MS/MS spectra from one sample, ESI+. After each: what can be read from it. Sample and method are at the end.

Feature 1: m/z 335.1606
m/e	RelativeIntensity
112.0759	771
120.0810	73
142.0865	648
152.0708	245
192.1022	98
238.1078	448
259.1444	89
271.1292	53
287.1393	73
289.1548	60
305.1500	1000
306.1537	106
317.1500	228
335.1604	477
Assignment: Likely formula C17H22N2O5 ([M+H]+, ion C17H23N2O5+). Class: Carboxylic acids and derivatives. It comes off at 146 s.
Peaks: m/z 112.0759 C6H10NO+ | m/z 142.0865 C7H12NO2+ (loss of C10H11NO3) | m/z 152.0708 C8H10NO2+ (loss of C9H13NO3) | m/z 192.1022 C11H14NO2+ (loss of C6H9NO3) | m/z 238.1078 C12H16NO4+ (loss of C5H7NO) | m/z 259.1444 C15H19N2O2+ (loss of C2H4O3) | m/z 271.1292 C12H19N2O5+ (loss of C5H4) | m/z 287.1393 C16H19N2O3+ (loss of CH4O2) | m/z 289.1548 C16H21N2O3+ (loss of CH2O2) | m/z 305.1500 C16H21N2O4+ (loss of CH2O) | m/z 317.1500 C17H21N2O4+ (loss of H2O) | m/z 335.1604 C17H23N2O5+ precursor

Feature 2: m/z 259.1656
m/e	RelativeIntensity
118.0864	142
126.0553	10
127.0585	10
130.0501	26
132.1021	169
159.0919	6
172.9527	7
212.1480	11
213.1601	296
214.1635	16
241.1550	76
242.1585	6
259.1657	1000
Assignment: Likely formula C12H22N2O4 ([M+H]+, ion C12H23N2O4+). It comes off at 147 s.
Peaks: m/z 118.0864 C5H12NO2+ (loss of C7H11NO2) | m/z 130.0501 C5H8NO3+ (loss of C7H15NO) | m/z 132.1021 C6H14NO2+ (loss of C6H9NO2) | m/z 213.1601 C11H21N2O2+ (loss of CH2O2) | m/z 241.1550 C12H21N2O3+ (loss of H2O) | m/z 259.1657 C12H23N2O4+ precursor

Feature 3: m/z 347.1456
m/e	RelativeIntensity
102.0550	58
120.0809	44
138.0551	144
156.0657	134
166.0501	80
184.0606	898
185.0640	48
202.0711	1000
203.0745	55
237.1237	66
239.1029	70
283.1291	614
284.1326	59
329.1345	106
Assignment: Likely formula C14H22N2O8 ([M+H]+, ion C14H23N2O8+). It comes off at 150 s.
Peaks: m/z 102.0550 C4H8NO2+ | m/z 138.0551 C7H8NO2+ | m/z 156.0657 C7H10NO3+ (loss of C7H13NO5) | m/z 166.0501 C8H8NO3+ (loss of C6H15NO5) | m/z 184.0606 C8H10NO4+ (loss of C6H13NO4) | m/z 202.0711 C8H12NO5+ (loss of C6H11NO3) | m/z 237.1237 C12H17N2O3+ (loss of C2H6O5) | m/z 239.1029 C11H15N2O4+ (loss of C3H8O4) | m/z 283.1291 C13H19N2O5+ (loss of CH2O2 + H2O) | m/z 329.1345 C14H21N2O7+ (loss of H2O)

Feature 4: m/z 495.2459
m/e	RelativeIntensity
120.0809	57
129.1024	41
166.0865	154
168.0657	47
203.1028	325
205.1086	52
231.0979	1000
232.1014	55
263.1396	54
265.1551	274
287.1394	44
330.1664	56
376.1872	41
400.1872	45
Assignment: Likely formula C23H34N4O8 ([M+H]+, ion C23H35N4O8+). It comes off at 150 s.
Peaks: m/z 166.0865 C9H12NO2+ | m/z 168.0657 C8H10NO3+ | m/z 203.1028 C8H15N2O4+ | m/z 231.0979 C9H15N2O5+ | m/z 263.1396 C14H19N2O3+ | m/z 265.1551 C14H21N2O3+ | m/z 287.1394 C16H19N2O3+ | m/z 330.1664 C14H24N3O6+ (loss of C9H11NO2) | m/z 376.1872 C19H26N3O5+ (loss of C4H9NO3) | m/z 400.1872 C21H26N3O5+ (loss of C2H9NO3)
Candidates for C23H34N4O8 [M+H]+, with the chance of each: CC(C)C(NC(=O)C(CCC(=O)O)NC(=O)C(N)C(C)O)C(=O)NC(Cc1ccccc1)C(=O)O (in silico) 17% | none of these 83%

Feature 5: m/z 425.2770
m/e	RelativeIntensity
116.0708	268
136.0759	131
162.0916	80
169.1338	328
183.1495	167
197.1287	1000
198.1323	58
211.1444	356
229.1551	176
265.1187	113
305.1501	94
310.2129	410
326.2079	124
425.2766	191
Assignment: Likely formula C21H36N4O5 ([M+H]+, ion C21H37N4O5+). Class: Polypeptides. It comes off at 152 s.
Peaks: m/z 116.0708 C5H10NO2+ | m/z 136.0759 C8H10NO+ | m/z 162.0916 C10H12NO+ | m/z 169.1338 C9H17N2O+ | m/z 183.1495 C10H19N2O+ | m/z 197.1287 C10H17N2O2+ | m/z 211.1444 C11H19N2O2+ | m/z 229.1551 C11H21N2O3+ (loss of C10H16N2O2) | m/z 265.1187 C13H17N2O4+ (loss of C8H20N2O) | m/z 310.2129 C16H28N3O3+ (loss of C5H9NO2) | m/z 326.2079 C16H28N3O4+ (loss of C5H9NO) | m/z 425.2766 C21H37N4O5+ precursor

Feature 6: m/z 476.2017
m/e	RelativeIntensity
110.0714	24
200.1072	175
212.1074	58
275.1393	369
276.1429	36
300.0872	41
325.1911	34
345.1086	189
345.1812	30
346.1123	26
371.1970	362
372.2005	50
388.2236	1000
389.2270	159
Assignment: No annotation. It comes off at 152 s.

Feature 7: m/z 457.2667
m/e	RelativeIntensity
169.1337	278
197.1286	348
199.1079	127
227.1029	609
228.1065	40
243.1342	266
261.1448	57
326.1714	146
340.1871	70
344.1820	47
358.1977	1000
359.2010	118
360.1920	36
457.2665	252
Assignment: Likely formula C21H36N4O7 ([M+H]+, ion C21H37N4O7+). It comes off at 153 s.
Peaks: m/z 169.1337 C9H17N2O+ | m/z 197.1286 C10H17N2O2+ | m/z 199.1079 C9H15N2O3+ | m/z 227.1029 C10H15N2O4+ | m/z 243.1342 C11H19N2O4+ | m/z 261.1448 C11H21N2O5+ (loss of C10H16N2O2) | m/z 326.1714 C15H24N3O5+ (loss of C6H13NO2) | m/z 340.1871 C16H26N3O5+ (loss of C5H11NO2) | m/z 344.1820 C15H26N3O6+ (loss of C6H11NO) | m/z 358.1977 C16H28N3O6+ (loss of C5H9NO) | m/z 457.2665 C21H37N4O7+ precursor

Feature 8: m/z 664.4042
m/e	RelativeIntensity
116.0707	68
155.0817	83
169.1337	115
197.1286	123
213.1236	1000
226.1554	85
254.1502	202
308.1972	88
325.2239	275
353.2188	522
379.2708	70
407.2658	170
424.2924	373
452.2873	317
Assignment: Likely formula C32H53N7O8 ([M+H]+, ion C32H54N7O8+). It comes off at 154 s.
Peaks: m/z 116.0707 C5H10NO2+ | m/z 155.0817 C7H11N2O2+ | m/z 169.1337 C9H17N2O+ | m/z 197.1286 C10H17N2O2+ | m/z 213.1236 C10H17N2O3+ | m/z 226.1554 C11H20N3O2+ | m/z 254.1502 C12H20N3O3+ | m/z 308.1972 C16H26N3O3+ | m/z 325.2239 C16H29N4O3+ | m/z 353.2188 C17H29N4O4+ | m/z 452.2873 C22H38N5O5+

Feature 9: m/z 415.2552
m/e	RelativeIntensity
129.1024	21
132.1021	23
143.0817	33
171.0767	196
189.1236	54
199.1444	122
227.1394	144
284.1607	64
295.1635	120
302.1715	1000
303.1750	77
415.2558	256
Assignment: Likely formula C19H34N4O6 ([M+H]+, ion C19H35N4O6+). Class: Carboxylic acids and derivatives. It comes off at 155 s.
Peaks: m/z 171.0767 C7H11N2O3+ | m/z 189.1236 C8H17N2O3+ | m/z 199.1444 C10H19N2O2+ | m/z 227.1394 C11H19N2O3+ (loss of C8H16N2O3) | m/z 284.1607 C13H22N3O4+ (loss of C6H13NO2) | m/z 302.1715 C13H24N3O5+ (loss of C6H11NO) | m/z 415.2558 C19H35N4O6+ precursor

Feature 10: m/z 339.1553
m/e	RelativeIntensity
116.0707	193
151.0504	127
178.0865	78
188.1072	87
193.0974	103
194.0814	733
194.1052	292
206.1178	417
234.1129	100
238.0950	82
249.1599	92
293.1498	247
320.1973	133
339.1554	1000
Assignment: Likely formula C16H22N2O6 ([M+H]+, ion C16H23N2O6+). It comes off at 160 s.
Peaks: m/z 116.0707 C5H10NO2+ | m/z 151.0504 C7H7N2O2+ (loss of C9H16O4) | m/z 178.0865 C10H12NO2+ (loss of C6H11NO4) | m/z 188.1072 C12H14NO+ (loss of C4H9NO5) | m/z 193.0974 C10H13N2O2+ (loss of C6H10O4) | m/z 194.0814 C10H12NO3+ (loss of C6H11NO3) | m/z 194.1052 C10H14N2O2+• | m/z 206.1178 C12H16NO2+ (loss of C4H7NO4) | m/z 234.1129 C13H16NO3+ (loss of C3H7NO3) | m/z 238.0950 C11H14N2O4+• | m/z 249.1599 C14H21N2O2+ (loss of C2H2O4) | m/z 293.1498 C15H21N2O4+ (loss of CH2O2) | m/z 339.1554 C16H23N2O6+ precursor

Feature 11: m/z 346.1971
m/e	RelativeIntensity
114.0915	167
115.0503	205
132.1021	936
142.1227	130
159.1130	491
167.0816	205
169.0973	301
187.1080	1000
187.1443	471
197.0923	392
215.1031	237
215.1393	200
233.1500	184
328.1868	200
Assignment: Likely formula C15H27N3O6 ([M+H]+, ion C15H28N3O6+). It comes off at 161 s.
Peaks: m/z 114.0915 C6H12NO+ | m/z 115.0503 C4H7N2O2+ | m/z 132.1021 C6H14NO2+ | m/z 142.1227 C8H16NO+ | m/z 159.1130 C7H15N2O2+ (loss of C8H13NO4) | m/z 167.0816 C8H11N2O2+ (loss of C7H17NO4) | m/z 169.0973 C8H13N2O2+ (loss of C7H15NO4) | m/z 187.1080 C8H15N2O3+ (loss of C7H13NO3) | m/z 187.1443 C9H19N2O2+ (loss of C6H9NO4) | m/z 197.0923 C9H13N2O3+ (loss of C6H15NO3) | m/z 215.1031 C9H15N2O4+ (loss of C6H13NO2) | m/z 215.1393 C10H19N2O3+ (loss of C5H9NO3) | m/z 233.1500 C10H21N2O4+ (loss of C5H7NO2) | m/z 328.1868 C15H26N3O5+ (loss of H2O)

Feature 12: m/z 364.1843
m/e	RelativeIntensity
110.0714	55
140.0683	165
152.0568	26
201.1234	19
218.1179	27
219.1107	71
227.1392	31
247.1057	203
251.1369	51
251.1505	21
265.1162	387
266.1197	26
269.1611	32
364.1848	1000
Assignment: Likely formula C16H27N3O5 ([M+Na]+, ion C16H27N3NaO5+). It comes off at 162 s.
Peaks: m/z 110.0714 C5H8N3+ | m/z 140.0683 C5H11NNaO2+ | m/z 201.1234 C9H17N2O3+ (loss of C7H10NNaO2) | m/z 218.1179 C13H16NO2+ (loss of C3H11N2NaO3) | m/z 219.1107 C10H16N2NaO2+ (loss of C6H11NO3) | m/z 227.1392 C11H19N2O3+ (loss of C5H8NNaO2) | m/z 247.1057 C11H16N2NaO3+ (loss of C5H11NO2) | m/z 251.1369 C11H20N2NaO3+ (loss of C5H7NO2) | m/z 265.1162 C11H18N2NaO4+ (loss of C5H9NO) | m/z 364.1848 C16H27N3NaO5+ precursor

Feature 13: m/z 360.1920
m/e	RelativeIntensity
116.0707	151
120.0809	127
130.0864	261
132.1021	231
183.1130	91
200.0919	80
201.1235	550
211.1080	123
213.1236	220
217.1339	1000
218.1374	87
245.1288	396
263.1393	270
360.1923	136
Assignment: Likely formula C19H25N3O4 ([M+H]+, ion C19H26N3O4+). It comes off at 165 s.
Peaks: m/z 116.0707 C5H10NO2+ | m/z 130.0864 C6H12NO2+ | m/z 132.1021 C6H14NO2+ | m/z 183.1130 C9H15N2O2+ (loss of C10H11NO2) | m/z 200.0919 C9H14NO4+ (loss of C10H12N2) | m/z 201.1235 C9H17N2O3+ (loss of C10H9NO) | m/z 211.1080 C10H15N2O3+ (loss of C9H11NO) | m/z 213.1236 C10H17N2O3+ (loss of C9H9NO) | m/z 217.1339 C13H17N2O+ (loss of C6H9NO3) | m/z 245.1288 C14H17N2O2+ (loss of C5H9NO2) | m/z 263.1393 C14H19N2O3+ (loss of C5H7NO) | m/z 360.1923 C19H26N3O4+ precursor
Candidates for C19H25N3O4 [M+H]+, with the chance of each: Pro-Phe-Pro, O=C(NC(Cc1ccccc1)C(=O)N1CCCC1C(=O)O)C1CCCN1 46% | Phe-Pro-Pro, NC(Cc1ccccc1)C(=O)N1CCCC1C(=O)N1CCCC1C(=O)O 19% | none of these 35%

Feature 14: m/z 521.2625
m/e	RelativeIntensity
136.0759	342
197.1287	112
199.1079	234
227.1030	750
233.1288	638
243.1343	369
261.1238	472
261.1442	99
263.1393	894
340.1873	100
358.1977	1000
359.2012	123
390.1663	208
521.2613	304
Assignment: Likely formula C25H36N4O8 ([M+H]+, ion C25H37N4O8+). It comes off at 166 s.
Peaks: m/z 136.0759 C8H10NO+ | m/z 197.1287 C10H17N2O2+ | m/z 199.1079 C9H15N2O3+ | m/z 227.1030 C10H15N2O4+ | m/z 233.1288 C13H17N2O2+ | m/z 243.1343 C11H19N2O4+ | m/z 261.1238 C14H17N2O3+ | m/z 261.1442 C11H21N2O5+ | m/z 263.1393 C14H19N2O3+ | m/z 340.1873 C16H26N3O5+ (loss of C9H11NO3) | m/z 358.1977 C16H28N3O6+ (loss of C9H9NO2) | m/z 390.1663 C19H24N3O6+ (loss of C6H13NO2) | m/z 521.2613 C25H37N4O8+ precursor

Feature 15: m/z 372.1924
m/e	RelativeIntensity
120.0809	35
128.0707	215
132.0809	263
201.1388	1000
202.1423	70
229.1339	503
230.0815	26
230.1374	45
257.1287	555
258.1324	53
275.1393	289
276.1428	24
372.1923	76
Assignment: Likely formula C20H25N3O4 ([M+H]+, ion C20H26N3O4+). It comes off at 167 s.
Peaks: m/z 128.0707 C6H10NO2+ | m/z 132.0809 C9H10N+ | m/z 201.1388 C13H17N2+ (loss of C7H9NO4) | m/z 229.1339 C14H17N2O+ (loss of C6H9NO3) | m/z 257.1287 C15H17N2O2+ (loss of C5H9NO2) | m/z 275.1393 C15H19N2O3+ (loss of C5H7NO) | m/z 372.1923 C20H26N3O4+ precursor

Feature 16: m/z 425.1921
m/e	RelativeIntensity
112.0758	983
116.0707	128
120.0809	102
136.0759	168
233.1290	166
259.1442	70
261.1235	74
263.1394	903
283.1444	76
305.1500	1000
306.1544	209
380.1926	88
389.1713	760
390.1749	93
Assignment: Likely formula C20H28N2O8 ([M+H]+, ion C20H29N2O8+). It comes off at 168 s.
Peaks: m/z 112.0758 C6H10NO+ | m/z 116.0707 C5H10NO2+ | m/z 136.0759 C8H10NO+ | m/z 233.1290 C13H17N2O2+ (loss of C7H12O6) | m/z 259.1442 C15H19N2O2+ (loss of C5H10O6) | m/z 261.1235 C14H17N2O3+ (loss of C6H12O5) | m/z 263.1394 C14H19N2O3+ (loss of C6H10O5) | m/z 283.1444 C17H19N2O2+ (loss of C3H10O6) | m/z 305.1500 C16H21N2O4+ (loss of C4H8O4) | m/z 389.1713 C20H25N2O6+ (loss of 2 H2O)

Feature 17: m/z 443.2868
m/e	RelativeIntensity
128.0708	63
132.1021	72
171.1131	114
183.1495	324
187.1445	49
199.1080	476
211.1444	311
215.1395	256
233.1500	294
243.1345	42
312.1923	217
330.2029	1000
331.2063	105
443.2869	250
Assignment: Likely formula C21H38N4O6 ([M+H]+, ion C21H39N4O6+). It comes off at 168 s.
Peaks: m/z 128.0708 C6H10NO2+ | m/z 132.1021 C6H14NO2+ | m/z 171.1131 C8H15N2O2+ | m/z 183.1495 C10H19N2O+ | m/z 187.1445 C9H19N2O2+ | m/z 199.1080 C9H15N2O3+ | m/z 211.1444 C11H19N2O2+ | m/z 215.1395 C10H19N2O3+ | m/z 233.1500 C10H21N2O4+ | m/z 243.1345 C11H19N2O4+ | m/z 312.1923 C15H26N3O4+ (loss of C6H13NO2) | m/z 330.2029 C15H28N3O5+ (loss of C6H11NO) | m/z 443.2869 C21H39N4O6+ precursor

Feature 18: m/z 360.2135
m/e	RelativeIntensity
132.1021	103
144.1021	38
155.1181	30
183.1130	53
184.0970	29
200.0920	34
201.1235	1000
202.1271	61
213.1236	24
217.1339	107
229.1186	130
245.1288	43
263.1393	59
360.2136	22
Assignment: The ion is C16H30N3O6+. May be an in-source fragment. It comes off at 170 s.
Peaks: m/z 132.1021 C6H14NO2+ | m/z 183.1130 C9H15N2O2+ (loss of C7H15NO4) | m/z 201.1235 C9H17N2O3+ (loss of C7H13NO3) | m/z 217.1339 C13H17N2O+ (loss of C3H13NO5) | m/z 229.1186 C10H17N2O4+ (loss of C6H13NO2) | m/z 245.1288 C14H17N2O2+ (loss of C2H13NO4) | m/z 263.1393 C14H19N2O3+ (loss of C2H11NO3) | m/z 360.2136 C16H30N3O6+ precursor

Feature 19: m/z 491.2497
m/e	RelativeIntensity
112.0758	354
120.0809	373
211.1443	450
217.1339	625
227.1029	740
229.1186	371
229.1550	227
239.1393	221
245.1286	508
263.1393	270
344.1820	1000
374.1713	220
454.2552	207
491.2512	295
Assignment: Likely formula C24H34N4O7 ([M+H]+, ion C24H35N4O7+). It comes off at 171 s.
Peaks: m/z 112.0758 C6H10NO+ | m/z 211.1443 C11H19N2O2+ | m/z 217.1339 C13H17N2O+ | m/z 227.1029 C10H15N2O4+ | m/z 229.1186 C10H17N2O4+ | m/z 229.1550 C11H21N2O3+ | m/z 239.1393 C12H19N2O3+ | m/z 245.1286 C14H17N2O2+ | m/z 263.1393 C14H19N2O3+ | m/z 344.1820 C15H26N3O6+ (loss of C9H9NO) | m/z 374.1713 C19H24N3O5+ (loss of C5H11NO2) | m/z 491.2512 C24H35N4O7+ precursor
Candidates for C24H34N4O7 [M+H]+, with the chance of each: CC(C)C(NC(=O)C(CCC(=O)O)NC(=O)C1CCCN1C(=O)C(N)Cc1ccccc1)C(=O)O (in silico) 10% | none of these 90%

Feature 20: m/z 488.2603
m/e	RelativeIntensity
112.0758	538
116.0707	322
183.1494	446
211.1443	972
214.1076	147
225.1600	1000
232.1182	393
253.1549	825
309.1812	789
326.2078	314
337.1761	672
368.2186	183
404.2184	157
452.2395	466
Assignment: Likely formula C22H37N3O9 ([M+H]+, ion C22H38N3O9+). Class: Carboxylic acids and derivatives. It comes off at 172 s.
Peaks: m/z 112.0758 C6H10NO+ | m/z 116.0707 C5H10NO2+ | m/z 183.1494 C10H19N2O+ | m/z 211.1443 C11H19N2O2+ | m/z 214.1076 C10H16NO4+ | m/z 225.1600 C12H21N2O2+ | m/z 232.1182 C10H18NO5+ | m/z 253.1549 C13H21N2O3+ | m/z 309.1812 C16H25N2O4+ (loss of C6H13NO5) | m/z 326.2078 C16H28N3O4+ (loss of C6H10O5) | m/z 337.1761 C17H25N2O5+ (loss of C5H13NO4) | m/z 368.2186 C18H30N3O5+ (loss of C4H8O4) | m/z 404.2184 C21H30N3O5+ (loss of CH8O4) | m/z 452.2395 C22H34N3O7+ (loss of 2 H2O)

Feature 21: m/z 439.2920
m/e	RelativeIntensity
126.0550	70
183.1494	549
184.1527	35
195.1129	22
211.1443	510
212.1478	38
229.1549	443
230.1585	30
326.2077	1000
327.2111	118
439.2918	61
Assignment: Likely formula C22H38N4O5 ([M+H]+, ion C22H39N4O5+). Class: Polypeptides. It comes off at 173 s.
Peaks: m/z 126.0550 C6H8NO2+ | m/z 183.1494 C10H19N2O+ | m/z 211.1443 C11H19N2O2+ | m/z 229.1549 C11H21N2O3+ | m/z 326.2077 C16H28N3O4+ (loss of C6H11NO) | m/z 439.2918 C22H39N4O5+ precursor
Candidates for C22H38N4O5 [M+H]+, with the chance of each: CC(C)CC(N)C(=O)N1CCCC1C(=O)N1CCCC1C(=O)NC(CC(C)C)C(=O)O 9% | CCC(C)C(N)C(=O)N1CCCC1C(=O)N1CCCC1C(=O)NC(CC(C)C)C(=O)O (in silico) 7% | CCC(C)C(NC(=O)C1CCCN1C(=O)C1CCCN1C(=O)C(N)CC(C)C)C(=O)O (in silico) 4% | CCC(C)C(N)C(=O)N1CCCC1C(=O)N1CCCC1C(=O)NC(C(=O)O)C(C)CC (in silico) 4% | none of these 76%

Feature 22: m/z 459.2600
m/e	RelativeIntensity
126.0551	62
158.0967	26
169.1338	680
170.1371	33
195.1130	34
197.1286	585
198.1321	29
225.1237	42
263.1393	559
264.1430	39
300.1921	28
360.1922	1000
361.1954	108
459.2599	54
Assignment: Likely formula C24H34N4O5 ([M+H]+, ion C24H35N4O5+). It comes off at 174 s.
Peaks: m/z 126.0551 C6H8NO2+ | m/z 169.1338 C9H17N2O+ | m/z 197.1286 C10H17N2O2+ | m/z 225.1237 C11H17N2O3+ | m/z 263.1393 C14H19N2O3+ (loss of C10H16N2O2) | m/z 360.1922 C19H26N3O4+ (loss of C5H9NO) | m/z 459.2599 C24H35N4O5+ precursor
Candidates for C24H34N4O5 [M+H]+, with the chance of each: CC(C)C(N)C(=O)N1CCCC1C(=O)N1CCCC1C(=O)NC(Cc1ccccc1)C(=O)O (in silico) 23% | none of these 77%

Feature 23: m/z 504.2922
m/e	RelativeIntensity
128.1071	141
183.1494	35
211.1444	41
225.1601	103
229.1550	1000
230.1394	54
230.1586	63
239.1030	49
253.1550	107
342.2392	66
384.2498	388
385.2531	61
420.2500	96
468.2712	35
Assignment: Likely formula C23H41N3O9 ([M+H]+, ion C23H42N3O9+). It comes off at 174 s.
Peaks: m/z 128.1071 C7H14NO+ | m/z 211.1444 C11H19N2O2+ | m/z 225.1601 C12H21N2O2+ | m/z 229.1550 C11H21N2O3+ | m/z 230.1394 C11H20NO4+ | m/z 239.1030 C11H15N2O4+ | m/z 253.1550 C13H21N2O3+ | m/z 342.2392 C17H32N3O4+ (loss of C6H10O5) | m/z 384.2498 C19H34N3O5+ (loss of C4H8O4) | m/z 420.2500 C22H34N3O5+ (loss of CH8O4)

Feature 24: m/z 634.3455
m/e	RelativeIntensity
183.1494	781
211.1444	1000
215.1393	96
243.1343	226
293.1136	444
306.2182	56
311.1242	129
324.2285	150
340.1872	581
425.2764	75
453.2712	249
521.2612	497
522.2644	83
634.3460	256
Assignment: Likely formula C31H47N5O9 ([M+H]+, ion C31H48N5O9+). It comes off at 175 s.
Peaks: m/z 183.1494 C10H19N2O+ | m/z 211.1444 C11H19N2O2+ | m/z 215.1393 C10H19N2O3+ | m/z 243.1343 C11H19N2O4+ | m/z 293.1136 C14H17N2O5+ | m/z 306.2182 C17H28N3O2+ | m/z 311.1242 C14H19N2O6+ | m/z 324.2285 C17H30N3O3+ | m/z 340.1872 C16H26N3O5+ | m/z 453.2712 C22H37N4O6+ (loss of C9H11NO3) | m/z 521.2612 C25H37N4O8+ (loss of C6H11NO) | m/z 634.3460 C31H48N5O9+ precursor

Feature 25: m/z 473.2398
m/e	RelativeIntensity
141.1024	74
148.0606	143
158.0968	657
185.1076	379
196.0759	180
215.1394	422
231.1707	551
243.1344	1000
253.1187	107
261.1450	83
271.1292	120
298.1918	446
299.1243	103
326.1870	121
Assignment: Likely formula C24H32N4O6 ([M+H]+, ion C24H33N4O6+). It comes off at 175 s.
Peaks: m/z 141.1024 C7H13N2O+ | m/z 148.0606 C5H10NO4+ | m/z 158.0968 C11H12N+ | m/z 185.1076 C12H13N2+ | m/z 196.0759 C13H10NO+ | m/z 215.1394 C10H19N2O3+ | m/z 231.1707 C11H23N2O3+ | m/z 243.1344 C11H19N2O4+ | m/z 253.1187 C12H17N2O4+ | m/z 261.1450 C11H21N2O5+ | m/z 271.1292 C12H19N2O5+ | m/z 298.1918 C18H24N3O+ (loss of C6H9NO5) | m/z 299.1243 C13H19N2O6+ (loss of C11H14N2) | m/z 326.1870 C19H24N3O2+ (loss of C5H9NO4)

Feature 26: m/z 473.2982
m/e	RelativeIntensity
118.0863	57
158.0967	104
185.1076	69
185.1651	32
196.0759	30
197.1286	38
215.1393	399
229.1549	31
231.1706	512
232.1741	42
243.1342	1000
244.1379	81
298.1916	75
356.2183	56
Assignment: Likely formula C22H40N4O7 ([M+H]+, ion C22H41N4O7+). It comes off at 177 s.
Peaks: m/z 118.0863 C5H12NO2+ | m/z 158.0967 C11H12N+ | m/z 185.1076 C12H13N2+ | m/z 215.1393 C10H19N2O3+ | m/z 231.1706 C11H23N2O3+ | m/z 243.1342 C11H19N2O4+ | m/z 356.2183 C17H30N3O5+ (loss of C5H11NO2)

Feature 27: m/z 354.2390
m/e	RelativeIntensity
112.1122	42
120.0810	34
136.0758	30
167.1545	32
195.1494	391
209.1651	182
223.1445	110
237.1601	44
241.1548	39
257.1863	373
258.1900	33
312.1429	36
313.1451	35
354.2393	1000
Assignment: Likely formula C18H31N3O4 ([M+H]+, ion C18H32N3O4+). It comes off at 181 s.
Peaks: m/z 112.1122 C7H14N+ | m/z 136.0758 C8H10NO+ | m/z 167.1545 C10H19N2+ (loss of C8H13NO4) | m/z 195.1494 C11H19N2O+ (loss of C7H13NO3) | m/z 209.1651 C12H21N2O+ (loss of C6H11NO3) | m/z 223.1445 C12H19N2O2+ (loss of C6H13NO2) | m/z 237.1601 C13H21N2O2+ (loss of C5H11NO2) | m/z 241.1548 C12H21N2O3+ (loss of C6H11NO) | m/z 257.1863 C13H25N2O3+ (loss of C5H7NO) | m/z 354.2393 C18H32N3O4+ precursor

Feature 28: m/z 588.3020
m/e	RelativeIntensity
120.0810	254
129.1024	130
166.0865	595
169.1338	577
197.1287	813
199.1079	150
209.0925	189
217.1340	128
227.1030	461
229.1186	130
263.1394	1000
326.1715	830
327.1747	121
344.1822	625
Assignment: Likely formula C29H41N5O8 ([M+H]+, ion C29H42N5O8+). Class: Polypeptides. It comes off at 182 s.
Peaks: m/z 166.0865 C9H12NO2+ | m/z 169.1338 C9H17N2O+ | m/z 197.1287 C10H17N2O2+ | m/z 199.1079 C9H15N2O3+ | m/z 209.0925 C10H13N2O3+ | m/z 217.1340 C13H17N2O+ | m/z 227.1030 C10H15N2O4+ | m/z 229.1186 C10H17N2O4+ | m/z 263.1394 C14H19N2O3+ | m/z 326.1715 C15H24N3O5+ | m/z 344.1822 C15H26N3O6+

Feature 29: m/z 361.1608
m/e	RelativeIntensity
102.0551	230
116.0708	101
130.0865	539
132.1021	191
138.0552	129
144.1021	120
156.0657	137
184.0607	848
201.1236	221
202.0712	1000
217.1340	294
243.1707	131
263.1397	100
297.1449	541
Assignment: Likely formula C15H24N2O8 ([M+H]+, ion C15H25N2O8+). It comes off at 183 s.
Peaks: m/z 102.0551 C4H8NO2+ | m/z 116.0708 C5H10NO2+ | m/z 130.0865 C6H12NO2+ | m/z 132.1021 C6H14NO2+ | m/z 138.0552 C7H8NO2+ | m/z 144.1021 C7H14NO2+ | m/z 156.0657 C7H10NO3+ | m/z 184.0607 C8H10NO4+ (loss of C7H15NO4) | m/z 201.1236 C9H17N2O3+ (loss of C6H8O5) | m/z 202.0712 C8H12NO5+ (loss of C7H13NO3) | m/z 217.1340 C13H17N2O+ (loss of C2H8O7) | m/z 243.1707 C12H23N2O3+ (loss of C3H2O5) | m/z 263.1397 C14H19N2O3+ (loss of CH6O5) | m/z 297.1449 C14H21N2O5+ (loss of CH2O2 + H2O)

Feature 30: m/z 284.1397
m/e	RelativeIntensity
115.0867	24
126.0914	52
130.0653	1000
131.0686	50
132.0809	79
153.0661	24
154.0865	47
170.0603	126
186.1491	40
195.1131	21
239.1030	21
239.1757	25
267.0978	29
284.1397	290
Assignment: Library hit: cyclo(L-Trp-L-Pro); C16H17N3O2; [M+H]+; O=C1NC(Cc2c[nH]c3ccccc23)C(=O)N2CCCC12. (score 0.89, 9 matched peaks). It comes off at 184 s.
Peaks: m/z 115.0867 C5H11N2O+ (loss of C11H7NO) | m/z 130.0653 C9H8N+ indolylmethyl (quinolinium) | m/z 132.0809 C9H10N+ (loss of C7H8N2O2) | m/z 153.0661 C7H9N2O2+ (loss of C9H9N) | m/z 170.0603 C11H8NO+ (loss of C5H10N2O) | m/z 284.1397 C16H18N3O2+ precursor

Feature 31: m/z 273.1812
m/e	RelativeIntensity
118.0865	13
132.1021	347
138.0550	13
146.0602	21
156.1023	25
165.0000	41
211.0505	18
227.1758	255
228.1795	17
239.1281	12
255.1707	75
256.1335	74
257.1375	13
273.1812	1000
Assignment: The ion is C13H25N2O4+. May be an in-source fragment. It comes off at 186 s.
Peaks: m/z 132.1021 C6H14NO2+ (loss of C7H11NO2) | m/z 146.0602 C9H8NO+ (loss of C4H17NO3) | m/z 156.1023 C8H14NO2+ (loss of C5H11NO2) | m/z 227.1758 C12H23N2O2+ (loss of CH2O2) | m/z 255.1707 C13H23N2O3+ (loss of H2O) | m/z 273.1812 C13H25N2O4+ precursor

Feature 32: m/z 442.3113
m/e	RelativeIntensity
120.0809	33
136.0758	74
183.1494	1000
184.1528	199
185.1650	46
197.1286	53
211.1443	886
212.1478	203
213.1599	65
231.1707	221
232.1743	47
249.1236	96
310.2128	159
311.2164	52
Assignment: No annotation. It comes off at 187 s.

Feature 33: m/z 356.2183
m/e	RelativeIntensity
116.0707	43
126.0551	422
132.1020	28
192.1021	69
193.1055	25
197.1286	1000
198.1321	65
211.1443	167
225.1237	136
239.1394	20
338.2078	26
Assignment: Likely formula C17H29N3O5 ([M+H]+, ion C17H30N3O5+). It comes off at 189 s.
Peaks: m/z 116.0707 C5H10NO2+ | m/z 126.0551 C6H8NO2+ | m/z 192.1021 C11H14NO2+ (loss of C6H16N2O3) | m/z 197.1286 C10H17N2O2+ (loss of C7H13NO3) | m/z 211.1443 C11H19N2O2+ (loss of C6H11NO3) | m/z 225.1237 C11H17N2O3+ (loss of C6H13NO2)

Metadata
Organism: Rhodococcus sp. OK519
Acquired on: Q Exactive
Medium: R2A
Strain: Rhodococcus sp. OK519
Extract: methanol-water (1:1)
Material: culture supernatant
Method: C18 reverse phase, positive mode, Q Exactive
Title: Populus trees 153 microbial isolates
Repository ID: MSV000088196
